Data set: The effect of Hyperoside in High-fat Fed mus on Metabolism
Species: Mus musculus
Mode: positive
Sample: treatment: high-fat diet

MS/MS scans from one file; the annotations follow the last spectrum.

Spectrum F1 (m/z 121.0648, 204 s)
53.0393 5 C4H5+ (loss of C4H4O)
57.0342 7 C3H5O+ (loss of C5H4)
65.0062 8
65.0392 3 C5H5+ (loss of C3H4O)
67.0547 3 C5H7+ (loss of C3H2O)
74.0606 10
79.0549 12 C6H7+ (loss of C2H2O)
84.9600 7
91.0546 20 C7H7+ (loss of CH2O)
93.0702 65 C7H9+ (loss of CO)
95.0494 7 C6H7O+ (loss of C2H2)
97.0078 14
103.0544 24 C8H7+ (loss of H2O)
105.0701 11
121.0649 100 C8H9O+ (precursor)
Spectrum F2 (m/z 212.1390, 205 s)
70.0657 24 C4H8N+
126.0550 4 C6H8NO2+ (loss of C4H10N2)
141.0002 5
166.0861 5 C9H12NO2+ (loss of CH6N2)
194.0807 17
195.1127 100 C10H15N2O2+ (loss of NH3)
212.1394 13 C10H18N3O2+ (precursor)
Spectrum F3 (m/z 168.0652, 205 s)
71.0497 10 C4H7O+ (loss of C4H3NO2)
81.0704 8 C6H9+ (loss of C2HNO3)
85.0111 27
87.0268 44
93.0703 7 C7H9+ (loss of CHNO3)
94.0654 8 C6H8N+ (loss of C2H2O3)
95.0492 7 C6H7O+ (loss of C2H3NO2)
96.0447 9 C5H6NO+ (loss of C3H4O2)
98.0604 25 C5H8NO+ (loss of C3H2O2)
104.9828 14
105.9631 10
107.0857 11
108.0446 8 C6H6NO+ (loss of C2H4O2)
109.0285 12 C6H5O2+ (loss of C2H5NO)
109.0649 8 C7H9O+ (loss of CHNO2)
111.0440 8 C6H7O2+ (loss of C2H3NO)
116.9659 13
120.0808 10
121.0843 9
121.1010 7
122.0600 13 C7H8NO+ (loss of CH2O2)
122.0960 7
124.0394 8 C6H6NO2+ (loss of C2H4O)
125.0599 7 C7H9O2+ (loss of HNCO)
125.0709 9
126.0550 100 C6H8NO2+ (loss of C2H2O)
138.0548 21 C7H8NO2+ (loss of CH2O)
139.9816 15
140.0705 14 C7H10NO2+ (loss of CO)
141.0544 7 C7H9O3+ (loss of HCN)
144.9657 7
149.9405 19
150.0549 31 C8H8NO2+ (loss of H2O)
150.0912 9
150.9880 73
168.0654 74 C8H10NO3+ (precursor)
Spectrum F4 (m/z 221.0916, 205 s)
57.0706 8 C4H9+
95.0859 4 C7H11+
109.1013 7 C8H13+
111.0806 11 C7H11O+
121.0649 5 C8H9O+
130.0650 17 C9H8N+ (loss of C2H5NO3)
132.0443 6 C8H6NO+ (loss of C3H7NO2)
137.0958 8 C9H13O+ (loss of C2N2O2)
153.0907 7 C9H13O2+ (loss of C2N2O)
157.0760 7 C10H9N2+ (loss of CH2O2 + H2O)
158.0598 31 C10H8NO+ (loss of CH5NO2)
165.0908 8 C10H13O2+ (loss of CN2O)
175.0865 100 C10H11N2O+ (loss of CH2O2)
175.1475 8
193.1585 13
203.0817 5 C11H11N2O2+ (loss of H2O)
221.0924 16 C11H13N2O3+ (precursor)
Spectrum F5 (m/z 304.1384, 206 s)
57.0703 2 C4H9+
69.0703 3 C5H9+
70.0656 3 C4H8N+
71.0860 2 C5H11+
72.0812 2 C4H10N+
84.0447 2 C4H6NO+
84.0811 3 C5H10N+
98.0600 2 C5H8NO+
110.0603 2 C6H8NO+
111.1169 10 C8H15+
113.0600 13 C6H9O2+
116.0707 14 C5H10NO2+
126.0547 4 C6H8NO2+
130.0867 2 C6H12NO2+
138.0547 13 C7H8NO2+
144.0654 4 C6H10NO3+
163.0046 3
188.0916 4 C8H14NO4+
226.8929 8
248.8767 2
258.1343 14 C12H20NO5+ (loss of CH2O2)
286.1271 3
304.1384 100 C13H22NO7+ (precursor)
Spectrum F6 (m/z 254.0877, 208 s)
57.0705 7 C4H9+
69.0704 5 C5H9+
71.0494 4 C4H7O+
81.0704 12 C6H9+
83.0860 7 C6H11+
95.0857 10
97.1014 6
109.1012 7
113.9638 18
131.9742 35
178.0721 96 C7H8N5O+ (loss of C2H4O3)
190.0721 66 C8H8N5O+ (loss of CH2O2 + H2O)
194.1277 5
203.9721 10
208.0826 100 C8H10N5O2+ (loss of CH2O2)
231.9670 8
236.0770 34 C9H10N5O3+ (loss of H2O)
254.0871 57 C9H12N5O4+ (precursor)
Spectrum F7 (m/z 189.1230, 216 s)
70.0656 5 C4H8N+
72.0813 44 C4H10N+
83.0608 10 C4H7N2+
84.0811 5 C5H10N+
101.0713 8 C4H9N2O+ (loss of C4H8O2)
102.0554 9 C4H8NO2+ (loss of C4H9NO)
112.0757 7 C6H10NO+ (loss of C2H7NO2)
115.0866 7 C5H11N2O+ (loss of C3H6O2)
118.0863 100 C5H12NO2+ (loss of C3H5NO)
119.0816 5 C4H11N2O2+ (loss of C4H6O)
125.0965 7
129.0658 68 C5H9N2O2+ (loss of C3H8O)
130.0499 5 C5H8NO3+ (loss of C3H9N)
130.0862 7 C6H12NO2+ (loss of C2H5NO)
142.1224 23
143.1169 25 C7H15N2O+ (loss of CH2O2)
143.1265 7
144.0652 14 C6H10NO3+ (loss of C2H7N)
147.0762 30 C5H11N2O3+ (loss of C3H6)
166.0289 5
171.0762 15
171.1138 6
189.1246 14 C8H17N2O3+ (precursor)
Spectrum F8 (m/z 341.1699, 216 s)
84.0812 27 C5H10N+
95.0859 4 C7H11+
130.0862 87 C6H12NO2+
145.1015 4 C11H13+
147.1126 100 C6H15N2O2+
153.0544 34 C8H9O3+
195.0643 66 C10H11O4+
254.2012 11
281.2263 5
323.2368 12
Spectrum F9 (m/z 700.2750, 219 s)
126.0549 32 C6H8NO2+
138.0547 100 C7H8NO2+
144.0653 13 C6H10NO3+
168.0652 55 C8H10NO3+
186.0758 64 C8H12NO4+
204.0863 84 C8H14NO5+
276.1078 10 C11H18NO7+
Spectrum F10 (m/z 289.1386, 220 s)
163.0864 3 C9H11N2O+
175.0865 10 C10H11N2O+
181.0968 4 C9H13N2O2+
189.1020 4 C11H13N2O+
193.0966 7 C10H13N2O2+ (loss of C2H8O4)
205.0971 1 C11H13N2O2+ (loss of CH8O4)
211.1072 7 C10H15N2O3+ (loss of C2H6O3)
217.0967 16 C12H13N2O2+ (loss of H8O4)
235.1073 14 C12H15N2O3+ (loss of 3 H2O)
253.1178 16 C12H17N2O4+ (loss of 2 H2O)
271.1283 35 C12H19N2O5+ (loss of H2O)
272.1111 1
289.1389 100 C12H21N2O6+ (precursor)
Spectrum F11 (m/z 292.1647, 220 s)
84.0810 14 C5H10N+
85.0401 4 C3H5N2O+
129.1021 8 C6H13N2O+
136.0757 8 C8H10NO+
247.1435 15 C14H19N2O2+ (loss of CH3NO)
275.1385 100 C15H19N2O3+ (loss of NH3)
292.1655 43 C15H22N3O3+ (precursor)
Spectrum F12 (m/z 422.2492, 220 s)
82.0655 12 C5H8N+
84.0812 40 C5H10N+
116.0705 12 C5H10NO2+
179.1172 5 C10H15N2O+
195.1485 25 C11H19N2O+
223.0704 5 C10H11N2O4+
225.1239 11 C11H17N2O3+
241.1540 96 C12H21N2O3+
243.1701 13 C12H23N2O3+
255.1336 4
260.1971 5 C12H26N3O3+
321.1808 10 C17H25N2O4+
338.1350 4
338.2064 100 C17H28N3O4+ (loss of CH8O4)
368.2166 17
369.1989 5
386.2270 13
422.2480 11 C18H36N3O8+ (precursor)

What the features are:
F1 (121.0648): Composition C8H9O+; not identified further. Estimated probability 1.00.
F2 (212.1390): Composition C10H18N3O2+; not identified further.
Structure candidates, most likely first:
O=C1C2CCCN2C(=O)C2CCCN12 as [M+NH4]+, p=0.17
NCCCC1NC(=O)C2CCCN2C1=O as [M+H]+, p=0.04
something else, p=0.79
F3 (168.0652): Composition C8H10NO3+; not identified further.
F4 (221.0916): C11H13N2O3+; most likely C11H12N2O3 as [M+H]+. No structure assigned.
Structure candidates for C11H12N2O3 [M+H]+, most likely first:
Oxindolylalanine, NC(CC1C(=O)Nc2ccccc21)C(=O)O, p=0.28
something else, p=0.72
F5 (304.1384): Composition C13H22NO7+; not identified further.
F6 (254.0877): C9H12N5O4+; most likely C9H11N5O4 as [M+H]+. No structure assigned.
Structure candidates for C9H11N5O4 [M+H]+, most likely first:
O=C(O)C(CCO)Nc1nc2[nH]cnc2c(=O)[nH]1 (in silico), p=0.12
something else, p=0.88
F7 (189.1230): C8H17N2O3+; most likely C8H16N2O3 as [M+H]+. No structure assigned. Estimated probability 0.94.
F8 (341.1699): C16H25N2O6+; most likely C16H24N2O6 as [M+H]+. No structure assigned. Likely class: Carboxylic acids and derivatives.
F9 (700.2750): Composition C27H46N3O18+; not identified further. Likely class: Organooxygen compounds.
F10 (289.1386): C12H21N2O6+; most likely C12H20N2O6 as [M+H]+. No structure assigned. Likely class: Diazines. Estimated probability 0.99.
Structure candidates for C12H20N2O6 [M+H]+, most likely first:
4-[6-(2,3,4-trihydroxybutyl)pyrazin-2-yl]butane-1,2,3-triol, OCC(O)C(O)Cc1cncc(CC(O)C(O)CO)n1, p=0.13
1-[5-(3,4-dihydroxybutyl)pyrazin-2-yl]butane-1,2,3,4-tetrol, OCC(O)CCc1cnc(C(O)C(O)C(O)CO)cn1, p=0.09
4-[5-(2,3,4-trihydroxybutyl)pyrazin-2-yl]butane-1,2,3-triol, OCC(O)C(O)Cc1cnc(CC(O)C(O)CO)cn1 (in silico), p=0.06
1-[5-(4,4-dihydroxybutyl)pyrazin-2-yl]butane-1,2,3,4-tetrol, OCC(O)C(O)C(O)c1cnc(CCCC(O)O)cn1, p=0.03
something else, p=0.69
F11 (292.1647): C15H22N3O3+; most likely C15H21N3O3 as [M+H]+. No structure assigned. Likely class: Carboxylic acids and derivatives. Estimated probability 0.91.
F12 (422.2492): C18H36N3O8+; most likely C18H35N3O8 as [M+H]+. No structure assigned. Estimated probability 0.93.
